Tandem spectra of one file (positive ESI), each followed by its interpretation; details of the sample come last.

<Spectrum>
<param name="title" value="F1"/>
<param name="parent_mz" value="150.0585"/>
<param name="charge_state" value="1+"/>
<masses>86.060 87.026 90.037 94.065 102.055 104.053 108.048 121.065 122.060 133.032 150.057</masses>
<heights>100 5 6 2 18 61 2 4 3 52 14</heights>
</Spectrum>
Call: Ion formula C5H12NO2S+; adduct and structure open. RT 0.6 min.
Peak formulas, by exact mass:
- 86.060: C4H8NO+ (loss of CH4OS)
- 87.026: C4H7S+ (loss of CH5NO2)
- 90.037: C3H8NS+ (loss of C2H4O2)
- 102.055: C4H8NO2+ (loss of CH4S)
- 104.053: C4H10NS+ (loss of CH2O2)
- 133.032: C5H9O2S+ (loss of NH3)
- 150.057: precursor

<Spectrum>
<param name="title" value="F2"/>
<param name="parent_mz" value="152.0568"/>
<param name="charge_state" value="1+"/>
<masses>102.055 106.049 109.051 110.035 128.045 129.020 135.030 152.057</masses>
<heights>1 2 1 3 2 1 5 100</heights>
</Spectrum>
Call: Ion formula C5H6N5O+; adduct and structure open. Class: Imidazopyrimidines. RT 0.5 min.
Peak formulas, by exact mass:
- 109.051: C4H5N4+ (loss of HNCO)
- 110.035: C4H4N3O+ (loss of CH2N2)
- 135.030: C5H3N4O+ (loss of NH3)
- 152.057: precursor

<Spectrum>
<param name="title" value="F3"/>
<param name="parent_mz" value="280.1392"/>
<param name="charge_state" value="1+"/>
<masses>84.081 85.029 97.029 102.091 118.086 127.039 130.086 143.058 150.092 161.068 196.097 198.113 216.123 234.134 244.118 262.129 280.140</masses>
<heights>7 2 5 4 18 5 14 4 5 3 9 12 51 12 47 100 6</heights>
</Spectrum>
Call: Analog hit: a known compound | CC(C)CC(NC(C=O)C(O)C(O)C(O)CO)C(=O)O | [M+H]+ | delta -14.0157 | -CH2. 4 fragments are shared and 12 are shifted. Formula C11H21NO7, [M+H]+. Probably one CH2 fewer (demethylated form or lower homolog); the site is not known. Treat the relationship as a lead only. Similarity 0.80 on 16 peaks. RT 0.5 min.
Peak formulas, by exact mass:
- 85.029: C4H5O2+ (loss of C7H17NO5)
- 97.029: C5H5O2+ (loss of C6H17NO5)
- 118.086: C5H12NO2+ (loss of C6H10O5)
- 127.039: C6H7O3+ (loss of C5H15NO4)
- 150.092: C9H12NO+ (loss of C2H10O6)
- 196.097: C10H14NO3+ (loss of CH8O4)
- 198.113: C10H16NO3+ (loss of CH6O4)
- 216.123: C10H18NO4+ (loss of CH2O2 + H2O)
- 234.134: C10H20NO5+ (loss of CH2O2)
- 244.118: C11H18NO5+ (loss of 2 H2O)
- 262.129: C11H20NO6+ (loss of H2O)
- 280.140: precursor

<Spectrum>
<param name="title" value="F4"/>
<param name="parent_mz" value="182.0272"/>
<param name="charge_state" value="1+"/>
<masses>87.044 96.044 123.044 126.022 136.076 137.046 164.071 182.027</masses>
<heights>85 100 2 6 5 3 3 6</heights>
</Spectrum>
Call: The ion is best explained as C8H8NO2S+. RT 0.6 min.
Peak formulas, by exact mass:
- 96.044: C5H6NO+ (loss of C3H2OS)
- 182.027: precursor

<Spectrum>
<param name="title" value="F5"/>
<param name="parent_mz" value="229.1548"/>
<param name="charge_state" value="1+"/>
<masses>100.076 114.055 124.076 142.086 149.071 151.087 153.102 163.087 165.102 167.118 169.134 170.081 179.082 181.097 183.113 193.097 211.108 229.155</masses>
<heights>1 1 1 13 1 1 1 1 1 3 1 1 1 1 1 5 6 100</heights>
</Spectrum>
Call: Ion formula C11H21N2O3+; adduct and structure open. RT 0.6 min.
Peak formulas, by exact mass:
- 100.076: C5H10NO+ (loss of C6H11NO2)
- 114.055: C5H8NO2+ (loss of C6H13NO)
- 124.076: C7H10NO+ (loss of C4H11NO2)
- 142.086: C7H12NO2+ (loss of C4H9NO)
- 149.071: C8H9N2O+ (loss of C3H12O2)
- 151.087: C8H11N2O+ (loss of C3H10O2)
- 153.102: C8H13N2O+ (loss of C3H8O2)
- 163.087: C9H11N2O+ (loss of C2H10O2)
- 165.102: C9H13N2O+ (loss of C2H8O2)
- 167.118: C9H15N2O+ (loss of C2H6O2)
- 169.134: C9H17N2O+ (loss of C2H4O2)
- 170.081: C8H12NO3+ (loss of C3H9N)
- 181.097: C9H13N2O2+ (loss of C2H8O)
- 183.113: C9H15N2O2+ (loss of C2H6O)
- 229.155: precursor

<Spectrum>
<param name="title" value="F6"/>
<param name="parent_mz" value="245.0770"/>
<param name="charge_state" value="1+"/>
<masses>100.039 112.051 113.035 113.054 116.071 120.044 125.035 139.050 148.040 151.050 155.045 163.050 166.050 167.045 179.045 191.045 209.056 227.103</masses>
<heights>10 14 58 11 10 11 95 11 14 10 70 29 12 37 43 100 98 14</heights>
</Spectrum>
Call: Neutral formula C9H12N2O6 ([M+H]+); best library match Pseudouridine, SMILES OCC1OC(c2cnc(O)nc2O)C(O)C1O. (Nucleoside and nucleotide analogues). RT 0.5 min.
Peak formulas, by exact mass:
- 100.039: C4H6NO2+ (loss of C5H7NO4)
- 120.044: C7H6NO+ (loss of C2H7NO5)
- 125.035: C5H5N2O2+ (loss of C4H8O4)
- 139.050: C6H7N2O2+ (loss of C3H6O4)
- 148.040: C8H6NO2+ (loss of CH7NO4)
- 151.050: C7H7N2O2+ (loss of C2H6O4)
- 155.045: C6H7N2O3+ (loss of C3H6O3)
- 163.050: C8H7N2O2+ (loss of CH6O4)
- 166.050: C8H8NO3+ (loss of CH5NO3)
- 167.045: C7H7N2O3+ (loss of C2H6O3)
- 179.045: C8H7N2O3+ (loss of CH6O3)
- 191.045: C9H7N2O3+ (loss of 3 H2O)
- 209.056: C9H9N2O4+ (loss of 2 H2O)

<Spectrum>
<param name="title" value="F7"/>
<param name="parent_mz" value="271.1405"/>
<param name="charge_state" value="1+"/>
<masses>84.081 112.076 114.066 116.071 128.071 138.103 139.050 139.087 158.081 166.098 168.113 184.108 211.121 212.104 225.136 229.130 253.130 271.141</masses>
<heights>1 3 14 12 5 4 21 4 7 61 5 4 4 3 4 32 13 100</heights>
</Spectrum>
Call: Ion C11H19N4O4+, likely [M+H]+ of C11H18N4O4; structure open. Class: Carboxylic acids and derivatives. RT 0.6 min.
Peak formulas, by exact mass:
- 112.076: C6H10NO+ (loss of C5H9N3O3)
- 114.066: C4H8N3O+ (loss of C7H11NO3)
- 116.071: C5H10NO2+ (loss of C6H9N3O2)
- 128.071: C6H10NO2+ (loss of C5H9N3O2)
- 138.103: C7H12N3+ (loss of C4H7NO4)
- 139.050: C6H7N2O2+ (loss of C5H12N2O2)
- 139.087: C7H11N2O+ (loss of C4H8N2O3)
- 158.081: C7H12NO3+ (loss of C4H7N3O)
- 166.098: C8H12N3O+ (loss of C3H7NO3)
- 168.113: C8H14N3O+ (loss of C3H5NO3)
- 184.108: C8H14N3O2+ (loss of C3H5NO2)
- 212.104: C9H14N3O3+ (loss of C2H5NO)
- 229.130: C9H17N4O3+ (loss of C2H2O)
- 253.130: C11H17N4O3+ (loss of H2O)
- 271.141: precursor
Candidates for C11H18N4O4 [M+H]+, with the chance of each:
- CC(=O)NC(CCCN=C1NC(=O)C(C)N1)C(=O)O (in silico) (0.17)
- other (0.83)

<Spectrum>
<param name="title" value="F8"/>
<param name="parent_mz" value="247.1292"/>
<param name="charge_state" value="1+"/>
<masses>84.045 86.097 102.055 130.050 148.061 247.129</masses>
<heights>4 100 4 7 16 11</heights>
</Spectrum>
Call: Ion C10H19N2O5+, likely [M+H]+ of C10H18N2O5; structure open. Class: Carboxylic acids and derivatives. RT 0.6 min.
Peak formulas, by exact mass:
- 86.097: C5H12N+ (loss of C5H7NO5)
- 130.050: C5H8NO3+ (loss of C5H11NO2)
- 148.061: C5H10NO4+ (loss of C5H9NO)
- 247.129: precursor
Candidates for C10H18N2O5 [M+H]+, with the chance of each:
- Ile-Asp, CCC(C)C(N)C(=O)NC(CC(=O)O)C(=O)O (0.46)
- Leu-Asp, CC(C)CC(N)C(=O)NC(CC(=O)O)C(=O)O (0.06)
- other (0.48)

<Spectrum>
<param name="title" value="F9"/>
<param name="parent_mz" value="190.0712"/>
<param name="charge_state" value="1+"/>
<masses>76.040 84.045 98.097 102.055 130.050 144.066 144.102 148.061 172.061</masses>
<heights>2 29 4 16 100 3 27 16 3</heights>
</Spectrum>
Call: N-acetyl-dl-glutamic acid, C7H11NO5, [M+H]+, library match (level 2). SMILES CC(O)=NC(CCC(=O)O)C(=O)O. (Organic acids and derivatives > Carboxylic acids and derivatives). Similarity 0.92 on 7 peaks. RT 0.6 min.
Peak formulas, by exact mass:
- 84.045: C4H6NO+ (loss of C3H6O4)
- 102.055: C4H8NO2+ (loss of C3H4O3)
- 130.050: C5H8NO3+ (loss of C2H4O2)
- 144.066: C6H10NO3+ (loss of CH2O2)
- 148.061: C5H10NO4+ (loss of C2H2O)
- 172.061: C7H10NO4+ (loss of H2O)

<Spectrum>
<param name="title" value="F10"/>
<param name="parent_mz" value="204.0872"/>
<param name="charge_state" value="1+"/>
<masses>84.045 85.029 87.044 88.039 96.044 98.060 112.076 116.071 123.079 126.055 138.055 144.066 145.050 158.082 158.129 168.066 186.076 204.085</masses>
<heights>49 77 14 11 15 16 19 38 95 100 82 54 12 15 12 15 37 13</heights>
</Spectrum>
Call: Ion formula C8H14NO5+; adduct and structure open. RT 0.5 min.
Peak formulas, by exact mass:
- 84.045: C4H6NO+ (loss of C4H8O4)
- 85.029: C4H5O2+ (loss of C4H9NO3)
- 87.044: C4H7O2+ (loss of C4H7NO3)
- 88.039: C3H6NO2+ (loss of C5H8O3)
- 96.044: C5H6NO+ (loss of C3H8O4)
- 98.060: C5H8NO+ (loss of C3H6O4)
- 112.076: C6H10NO+ (loss of C2H4O4)
- 116.071: C5H10NO2+ (loss of C3H4O3)
- 126.055: C6H8NO2+ (loss of C2H6O3)
- 138.055: C7H8NO2+ (loss of CH6O3)
- 144.066: C6H10NO3+ (loss of C2H4O2)
- 145.050: C6H9O4+ (loss of C2H5NO)
- 158.082: C7H12NO3+ (loss of CH2O2)
- 168.066: C8H10NO3+ (loss of 2 H2O)
- 186.076: C8H12NO4+ (loss of H2O)
- 204.085: precursor
Candidates, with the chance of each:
- N-acetylglucosamine, CC(=O)NC1C(O)OC(CO)C(O)C1O as [M+H-H2O]+ (0.20)
- N-Acetyl-glucopyranosylamine, CC(=O)NC1OC(CO)C(O)C(O)C1O as [M+H-H2O]+ (0.05)
- CC(=O)NC1C(O)C(O)OC(CO)C1O as [M+H-H2O]+ (0.04)
- CC(=O)NC1C2OCC(O2)C(O)C1O as [M+H]+ (0.04)
- N2-Acetyl-aminoadipate, CC(=O)NC(CCCC(=O)O)C(=O)O as [M+H]+ (0.03)
- other (0.64)

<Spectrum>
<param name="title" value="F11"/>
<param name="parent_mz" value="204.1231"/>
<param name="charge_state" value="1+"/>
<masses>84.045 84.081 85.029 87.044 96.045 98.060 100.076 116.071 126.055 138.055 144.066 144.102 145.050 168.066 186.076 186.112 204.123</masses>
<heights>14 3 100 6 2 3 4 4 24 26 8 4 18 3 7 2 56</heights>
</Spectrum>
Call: Ion formula C9H18NO4+; adduct and structure open. Class: Fatty Acyls. RT 0.6 min.
Peak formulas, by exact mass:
- 84.045: C4H6NO+ (loss of C5H12O3)
- 85.029: C4H5O2+ (loss of C5H13NO2)
- 87.044: C4H7O2+ (loss of C5H11NO2)
- 100.076: C5H10NO+ (loss of C4H8O3)
- 126.055: C6H8NO2+ (loss of C3H10O2)
- 138.055: C7H8NO2+ (loss of C2H10O2)
- 144.066: C6H10NO3+ (loss of C3H8O)
- 144.102: C7H14NO2+ (loss of C2H4O2)
- 145.050: C6H9O4+ (loss of C3H9N)
- 204.123: precursor

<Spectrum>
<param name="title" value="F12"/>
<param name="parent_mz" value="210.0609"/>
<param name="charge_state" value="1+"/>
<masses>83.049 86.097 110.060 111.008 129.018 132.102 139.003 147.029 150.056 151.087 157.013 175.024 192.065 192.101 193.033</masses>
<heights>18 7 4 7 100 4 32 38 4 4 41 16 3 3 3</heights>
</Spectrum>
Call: Ion formula C6H12NO7+; adduct and structure open. Class: Carboxylic acids and derivatives. RT 0.6 min.
Peak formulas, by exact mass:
- 83.049: C5H7O+ (loss of CH5NO6)
- 111.008: C5H3O3+ (loss of CH9NO4)
- 129.018: C5H5O4+ (loss of CH7NO3)
- 147.029: C5H7O5+ (loss of CH5NO2)
- 157.013: C6H5O5+ (loss of 2 H2O + NH3)
- 175.024: C6H7O6+ (loss of H2O + NH3)

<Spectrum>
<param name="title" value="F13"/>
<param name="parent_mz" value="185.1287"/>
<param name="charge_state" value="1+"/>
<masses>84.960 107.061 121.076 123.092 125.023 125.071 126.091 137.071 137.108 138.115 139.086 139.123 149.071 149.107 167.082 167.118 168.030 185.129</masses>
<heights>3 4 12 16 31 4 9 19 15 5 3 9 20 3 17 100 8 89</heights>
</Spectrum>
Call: Ion formula C9H17N2O2+; adduct and structure open. RT 0.6 min.
Peak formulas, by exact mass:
- 121.076: C7H9N2+ (loss of C2H8O2)
- 123.092: C7H11N2+ (loss of C2H6O2)
- 125.071: C6H9N2O+ (loss of C3H8O)
- 126.091: C7H12NO+ (loss of C2H5NO)
- 137.071: C7H9N2O+ (loss of C2H8O)
- 137.108: C8H13N2+ (loss of CH4O2)
- 139.123: C8H15N2+ (loss of CH2O2)
- 167.118: C9H15N2O+ (loss of H2O)
- 185.129: precursor

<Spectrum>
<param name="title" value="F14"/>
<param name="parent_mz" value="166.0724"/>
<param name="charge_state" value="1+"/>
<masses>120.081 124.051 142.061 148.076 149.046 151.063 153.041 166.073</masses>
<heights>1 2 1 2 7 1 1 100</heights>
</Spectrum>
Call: Ion C6H8N5O+, likely [M+H]+ of C6H7N5O; structure open. Class: Imidazopyrimidines. RT 0.6 min.
Peak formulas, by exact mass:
- 124.051: C5H6N3O+ (loss of CH2N2)
- 149.046: C6H5N4O+ (loss of NH3)
- 166.073: precursor
Candidates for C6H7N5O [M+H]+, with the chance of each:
- 7-MeG, Cn1cnc2nc(N)nc(O)c21 (0.31)
- 1-Methylguanine, Cn1c(N)nc2nc[nH]c2c1=O (0.09)
- 9-Methylguanine, Cn1cnc2c(O)nc(N)nc21 (0.04)
- other (0.56)

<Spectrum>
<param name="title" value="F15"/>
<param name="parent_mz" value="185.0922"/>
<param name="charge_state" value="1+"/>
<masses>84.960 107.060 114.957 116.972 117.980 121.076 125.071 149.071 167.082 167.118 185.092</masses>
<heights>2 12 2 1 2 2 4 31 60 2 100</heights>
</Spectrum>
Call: Ion C8H13N2O3+, likely [M+H]+ of C8H12N2O3; structure open. Class: Diazines. RT 0.6 min.
Peak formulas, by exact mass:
- 107.060: C6H7N2+ (loss of C2H6O3)
- 125.071: C6H9N2O+ (loss of C2H4O2)
- 149.071: C8H9N2O+ (loss of 2 H2O)
- 167.082: C8H11N2O2+ (loss of H2O)
- 185.092: precursor
Candidates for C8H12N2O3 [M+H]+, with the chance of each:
- 4-pyrazin-2-ylbutane-1,2,3-triol, OCC(O)C(O)Cc1cnccn1 (0.18)
- 3-[3-(hydroxymethyl)pyrazin-2-yl]propane-1,2-diol, OCc1nccnc1CC(O)CO (0.18)
- other (0.64)

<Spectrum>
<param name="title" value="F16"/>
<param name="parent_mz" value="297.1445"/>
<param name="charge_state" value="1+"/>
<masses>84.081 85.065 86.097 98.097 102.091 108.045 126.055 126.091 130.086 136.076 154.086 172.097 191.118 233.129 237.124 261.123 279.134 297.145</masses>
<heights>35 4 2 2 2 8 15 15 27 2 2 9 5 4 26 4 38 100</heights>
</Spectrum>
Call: Ion formula C14H21N2O5+; adduct and structure open. Class: Carboxylic acids and derivatives. RT 0.6 min.
Peak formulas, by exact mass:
- 84.081: C5H10N+
- 85.065: C5H9O+
- 86.097: C5H12N+
- 98.097: C6H12N+ (loss of C8H9NO5)
- 102.091: C5H12NO+ (loss of C9H9NO4)
- 108.045: C6H6NO+ (loss of C8H15NO4)
- 126.055: C6H8NO2+ (loss of C8H13NO3)
- 126.091: C7H12NO+ (loss of C7H9NO4)
- 130.086: C6H12NO2+ (loss of C8H9NO3)
- 136.076: C8H10NO+ (loss of C6H11NO4)
- 154.086: C8H12NO2+ (loss of C6H9NO3)
- 172.097: C8H14NO3+ (loss of C6H7NO2)
- 191.118: C11H15N2O+ (loss of C3H6O4)
- 233.129: C13H17N2O2+ (loss of CH2O2 + H2O)
- 237.124: C12H17N2O3+ (loss of C2H4O2)
- 261.123: C14H17N2O3+ (loss of 2 H2O)
- 279.134: C14H19N2O4+ (loss of H2O)
- 297.145: precursor
Candidates, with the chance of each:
- CC(=O)NC(CCCC[n+]1ccc(CO)c(O)c1)C(=O)O as [M]+ (0.10)
- CC(=O)NC(CCCC[n+]1cc(O)cc(CO)c1)C(=O)O as [M]+ (0.08)
- CC(=O)NC(CCCC[n+]1cc([O-])ccc1CO)C(=O)O as [M]+ (0.07)
- other (0.75)

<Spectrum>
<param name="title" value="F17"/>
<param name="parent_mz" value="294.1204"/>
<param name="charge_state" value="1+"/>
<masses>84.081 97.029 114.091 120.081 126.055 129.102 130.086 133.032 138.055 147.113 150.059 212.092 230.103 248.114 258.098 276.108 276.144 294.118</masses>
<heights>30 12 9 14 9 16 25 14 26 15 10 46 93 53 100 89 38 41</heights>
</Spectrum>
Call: Ion C11H20NO8+, likely [M+H]+ of C11H19NO8; structure open. Class: Carboxylic acids and derivatives. RT 0.6 min.
Peak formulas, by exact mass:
- 84.081: C5H10N+
- 97.029: C5H5O2+ (loss of C6H15NO6)
- 114.091: C6H12NO+ (loss of C5H8O7)
- 120.081: C8H10N+ (loss of C3H10O8)
- 126.055: C6H8NO2+ (loss of C5H12O6)
- 130.086: C6H12NO2+ (loss of C5H8O6)
- 138.055: C7H8NO2+ (loss of C4H12O6)
- 212.092: C10H14NO4+ (loss of CH6O4)
- 230.103: C10H16NO5+ (loss of CH2O2 + H2O)
- 248.114: C10H18NO6+ (loss of CH2O2)
- 258.098: C11H16NO6+ (loss of 2 H2O)
- 276.108: C11H18NO7+ (loss of H2O)
- 294.118: precursor
Candidates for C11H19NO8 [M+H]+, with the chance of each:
- CC(C)C(NC(=O)C1OC(O)C(O)C(O)C1O)C(=O)O (in silico) (0.13)
- other (0.87)

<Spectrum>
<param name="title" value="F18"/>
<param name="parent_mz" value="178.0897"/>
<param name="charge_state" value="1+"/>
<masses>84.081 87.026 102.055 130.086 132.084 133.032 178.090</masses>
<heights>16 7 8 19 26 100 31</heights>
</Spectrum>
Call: Ion C7H16NO2S+, likely [M+H]+ of C7H15NO2S; structure open. Class: Carboxylic acids and derivatives. RT 0.6 min.
Peak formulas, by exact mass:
- 84.081: C5H10N+ (loss of C2H6O2S)
- 87.026: C4H7S+ (loss of C3H9NO2)
- 102.055: C4H8NO2+ (loss of C3H8S)
- 130.086: C6H12NO2+ (loss of CH4S)
- 132.084: C6H14NS+ (loss of CH2O2)
- 133.032: C5H9O2S+ (loss of C2H7N)
- 178.090: precursor
Candidates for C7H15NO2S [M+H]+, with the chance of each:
- 2-(dimethylamino)-4-methylsulfanylbutanoic acid, CSCCC(C(=O)O)N(C)C (0.35)
- 2-(ethylamino)-4-methylsulfanylbutanoic acid, CCNC(CCSC)C(=O)O (0.06)
- other (0.59)

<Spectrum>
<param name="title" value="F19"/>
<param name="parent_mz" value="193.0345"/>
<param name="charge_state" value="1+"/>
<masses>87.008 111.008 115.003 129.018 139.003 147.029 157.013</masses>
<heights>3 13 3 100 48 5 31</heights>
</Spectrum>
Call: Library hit: Citric acid; C6H8O7; [M+H]+; C(=O)(O)CC(O)(CC(=O)O)C(=O)O. (Carboxylic acids and derivatives). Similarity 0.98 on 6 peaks. RT 0.5 min.
Peak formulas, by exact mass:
- 111.008: C5H3O3+ (loss of CH6O4)
- 115.003: C4H3O4+ (loss of C2H6O3)
- 129.018: C5H5O4+ (loss of CH2O2 + H2O)
- 147.029: C5H7O5+ (loss of CH2O2)
- 157.013: C6H5O5+ (loss of 2 H2O)

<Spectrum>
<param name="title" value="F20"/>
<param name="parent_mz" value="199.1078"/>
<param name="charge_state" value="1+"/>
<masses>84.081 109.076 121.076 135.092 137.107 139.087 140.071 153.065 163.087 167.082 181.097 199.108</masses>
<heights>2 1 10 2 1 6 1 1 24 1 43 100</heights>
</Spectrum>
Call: Ion C9H15N2O3+, likely [M+H]+ of C9H14N2O3; structure open. Class: Diazines. RT 0.6 min.
Peak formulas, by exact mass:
- 121.076: C7H9N2+ (loss of C2H6O3)
- 139.087: C7H11N2O+ (loss of C2H4O2)
- 163.087: C9H11N2O+ (loss of 2 H2O)
- 181.097: C9H13N2O2+ (loss of H2O)
- 199.108: precursor
Candidates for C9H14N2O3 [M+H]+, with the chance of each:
- 2-Methyl-3-(2',3',4'-trihydroxybutyl)pyrazine, Cc1nccnc1CC(O)C(O)CO (0.26)
- 4-(6-methylpyrazin-2-yl)butane-1,2,3-triol, Cc1cncc(CC(O)C(O)CO)n1 (0.22)
- other (0.52)

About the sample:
Organism: Mus musculus
Instrument: Q Exactive
Preparation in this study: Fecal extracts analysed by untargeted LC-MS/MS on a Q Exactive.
Treatment: BSH active (BSH+)
Material: feces
Medium: normal chow diet
Data set: BSH diet mouse fecal QE
Tags: bile, bile salt hydrolase, diet, fecal
